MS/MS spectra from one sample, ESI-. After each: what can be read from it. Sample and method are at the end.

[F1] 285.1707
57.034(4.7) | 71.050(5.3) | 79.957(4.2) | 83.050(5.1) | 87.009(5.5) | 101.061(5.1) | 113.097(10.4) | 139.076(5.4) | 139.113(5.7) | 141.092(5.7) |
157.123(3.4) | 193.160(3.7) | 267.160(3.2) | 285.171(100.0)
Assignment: C15H25O5-; most likely C15H26O5 as [M-H]-. No structure assigned. Estimated probability 0.94. Elutes at 5.2 min. Energy setting: 77.

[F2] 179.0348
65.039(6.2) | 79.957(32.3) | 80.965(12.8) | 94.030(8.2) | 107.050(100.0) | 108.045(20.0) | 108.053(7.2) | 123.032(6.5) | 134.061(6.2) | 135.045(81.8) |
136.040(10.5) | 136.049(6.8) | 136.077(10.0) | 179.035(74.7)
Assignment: C9H7O4-; most likely C9H8O4 as [M-H]-. No structure assigned. Estimated probability 0.98. Elutes at 5.6 min. Energy setting: 77.

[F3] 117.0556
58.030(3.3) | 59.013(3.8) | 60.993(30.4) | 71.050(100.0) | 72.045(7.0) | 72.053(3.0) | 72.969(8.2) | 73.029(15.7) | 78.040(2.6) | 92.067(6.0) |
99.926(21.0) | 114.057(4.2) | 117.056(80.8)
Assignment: Composition C5H9O3-; not identified further. Estimated probability 1.00. Elutes at 5.6 min. Energy setting: 77.

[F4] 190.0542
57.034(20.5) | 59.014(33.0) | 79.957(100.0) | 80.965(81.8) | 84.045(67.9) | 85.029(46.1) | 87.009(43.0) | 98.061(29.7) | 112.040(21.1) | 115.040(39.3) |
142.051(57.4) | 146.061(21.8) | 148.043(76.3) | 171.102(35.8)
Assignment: Composition C7H12NO3S-; not identified further. Estimated probability 1.00. Elutes at 5.2 min. Energy setting: 77.

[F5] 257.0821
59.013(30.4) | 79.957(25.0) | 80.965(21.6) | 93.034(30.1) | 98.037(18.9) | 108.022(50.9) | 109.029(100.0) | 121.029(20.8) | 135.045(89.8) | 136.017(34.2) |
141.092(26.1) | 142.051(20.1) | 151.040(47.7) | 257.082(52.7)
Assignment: C15H13O4-; most likely C15H14O4 as [M-H]-. No structure assigned. Estimated probability 0.95. Elutes at 5.1 min. Energy setting: 77.

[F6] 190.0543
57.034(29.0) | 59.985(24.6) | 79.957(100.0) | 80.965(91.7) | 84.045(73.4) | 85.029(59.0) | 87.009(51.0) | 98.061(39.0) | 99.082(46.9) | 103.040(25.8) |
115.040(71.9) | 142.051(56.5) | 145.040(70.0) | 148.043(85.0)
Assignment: Composition C7H12NO3S-; not identified further. Estimated probability 1.00. Elutes at 5.6 min. Energy setting: 77.

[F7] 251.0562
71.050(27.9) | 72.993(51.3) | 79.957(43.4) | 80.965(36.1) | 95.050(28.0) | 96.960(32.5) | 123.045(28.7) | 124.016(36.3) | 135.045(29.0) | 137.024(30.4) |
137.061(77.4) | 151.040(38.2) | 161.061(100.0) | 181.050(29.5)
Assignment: C12H11O6-; most likely C12H12O6 as [M-H]-. No structure assigned. Estimated probability 0.82. Elutes at 5.5 min. Energy setting: 77.

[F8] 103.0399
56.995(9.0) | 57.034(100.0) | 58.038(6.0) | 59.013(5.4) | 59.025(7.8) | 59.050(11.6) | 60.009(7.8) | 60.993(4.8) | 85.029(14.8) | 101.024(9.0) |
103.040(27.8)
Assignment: Composition C4H7O3-; not identified further. Estimated probability 1.00. Elutes at 5.1 min. Energy setting: 77.

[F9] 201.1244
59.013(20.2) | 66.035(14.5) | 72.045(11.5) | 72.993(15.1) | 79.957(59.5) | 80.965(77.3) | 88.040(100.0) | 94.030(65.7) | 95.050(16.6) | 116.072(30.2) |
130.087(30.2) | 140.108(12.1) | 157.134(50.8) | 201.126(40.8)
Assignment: C9H17N2O3-; most likely C9H18N2O3 as [M-H]-. No structure assigned. Estimated probability 1.00. Elutes at 5.6 min. Energy setting: 77.

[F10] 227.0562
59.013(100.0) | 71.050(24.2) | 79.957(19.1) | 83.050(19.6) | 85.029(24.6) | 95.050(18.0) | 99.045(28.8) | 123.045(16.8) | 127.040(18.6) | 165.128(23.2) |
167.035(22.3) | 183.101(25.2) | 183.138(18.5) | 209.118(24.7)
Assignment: Composition C10H11O6-; not identified further. Estimated probability 0.98. Elutes at 5.8 min. Energy setting: 77.

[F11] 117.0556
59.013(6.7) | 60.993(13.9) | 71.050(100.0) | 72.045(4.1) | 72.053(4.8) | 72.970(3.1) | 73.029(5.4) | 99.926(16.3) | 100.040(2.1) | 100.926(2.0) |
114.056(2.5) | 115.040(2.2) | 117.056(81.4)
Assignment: Composition C5H9O3-; not identified further. Estimated probability 1.00. Elutes at 6.0 min. Energy setting: 77.

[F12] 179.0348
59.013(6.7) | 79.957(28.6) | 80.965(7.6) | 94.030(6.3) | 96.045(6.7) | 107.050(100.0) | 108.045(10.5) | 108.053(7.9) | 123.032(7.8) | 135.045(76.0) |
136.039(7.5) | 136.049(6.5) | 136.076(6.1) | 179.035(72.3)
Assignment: C9H7O4-; most likely C9H8O4 as [M-H]-. No structure assigned. Estimated probability 0.98. Elutes at 5.1 min. Energy setting: 77.

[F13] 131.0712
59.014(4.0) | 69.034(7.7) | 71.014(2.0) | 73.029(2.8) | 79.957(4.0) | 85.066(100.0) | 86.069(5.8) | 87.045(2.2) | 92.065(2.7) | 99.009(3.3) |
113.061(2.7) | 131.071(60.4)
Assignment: Composition C6H11O3-; not identified further. Estimated probability 1.00. Elutes at 6.5 min. Energy setting: 77.

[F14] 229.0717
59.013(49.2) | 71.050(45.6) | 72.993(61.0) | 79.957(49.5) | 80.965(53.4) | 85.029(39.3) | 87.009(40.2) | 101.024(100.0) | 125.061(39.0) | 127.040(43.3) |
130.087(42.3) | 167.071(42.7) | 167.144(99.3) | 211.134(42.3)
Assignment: C10H13O6-; most likely C10H14O6 as [M-H]-. No structure assigned. Estimated probability 0.97. Elutes at 5.9 min. Energy setting: 77.

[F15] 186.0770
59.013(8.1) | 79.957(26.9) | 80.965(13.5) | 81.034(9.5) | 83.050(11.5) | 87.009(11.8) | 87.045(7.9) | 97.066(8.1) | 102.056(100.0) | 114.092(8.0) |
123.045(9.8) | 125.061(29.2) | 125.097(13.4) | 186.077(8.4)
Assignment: C8H12NO4-; most likely C8H13NO4 as [M-H]-. No structure assigned. Estimated probability 0.92. Elutes at 5.3 min. Energy setting: 77.

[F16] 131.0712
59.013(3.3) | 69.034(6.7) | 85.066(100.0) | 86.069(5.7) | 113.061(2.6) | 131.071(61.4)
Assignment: Composition C6H11O3-; not identified further. Estimated probability 1.00. Elutes at 5.7 min. Energy setting: 77.

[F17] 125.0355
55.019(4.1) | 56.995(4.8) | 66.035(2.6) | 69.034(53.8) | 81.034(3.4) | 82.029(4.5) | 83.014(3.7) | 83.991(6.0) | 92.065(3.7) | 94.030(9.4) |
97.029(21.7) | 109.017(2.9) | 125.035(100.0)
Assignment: Composition C5H5N2O2-; not identified further. Estimated probability 1.00. Elutes at 6.3 min. Energy setting: 77.

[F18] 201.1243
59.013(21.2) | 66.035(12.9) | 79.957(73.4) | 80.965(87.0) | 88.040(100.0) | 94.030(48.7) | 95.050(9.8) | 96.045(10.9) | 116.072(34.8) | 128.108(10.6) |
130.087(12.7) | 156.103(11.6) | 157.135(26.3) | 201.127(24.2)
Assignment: C9H17N2O3-; most likely C9H18N2O3 as [M-H]-. No structure assigned. Class: Carboxylic acids and derivatives. Estimated probability 0.98. Elutes at 5.3 min. Energy setting: 77.

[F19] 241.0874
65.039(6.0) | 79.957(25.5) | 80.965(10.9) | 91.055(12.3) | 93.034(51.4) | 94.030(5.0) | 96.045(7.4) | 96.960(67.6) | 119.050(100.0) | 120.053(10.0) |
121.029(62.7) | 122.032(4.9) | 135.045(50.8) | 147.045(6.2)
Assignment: Composition C15H13O3-; not identified further. Estimated probability 0.99. Elutes at 5.2 min. Energy setting: 77.

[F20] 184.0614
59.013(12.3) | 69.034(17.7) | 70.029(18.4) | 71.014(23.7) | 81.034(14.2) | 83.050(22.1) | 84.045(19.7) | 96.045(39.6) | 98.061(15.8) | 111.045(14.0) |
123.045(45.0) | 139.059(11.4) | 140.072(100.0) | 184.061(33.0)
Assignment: C8H10NO4-; most likely C8H11NO4 as [M-H]-. No structure assigned. Estimated probability 0.99. Elutes at 6.2 min. Energy setting: 77.

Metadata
Species named by the depositors: Mus musculus
Instrument: Thermo Q Exactive Orbitrap
Sample: chromatography: HILIC; Merck SeQuant ZIC-pHILIC (150 x 2.1mm,5um); material: Feces
Dataset: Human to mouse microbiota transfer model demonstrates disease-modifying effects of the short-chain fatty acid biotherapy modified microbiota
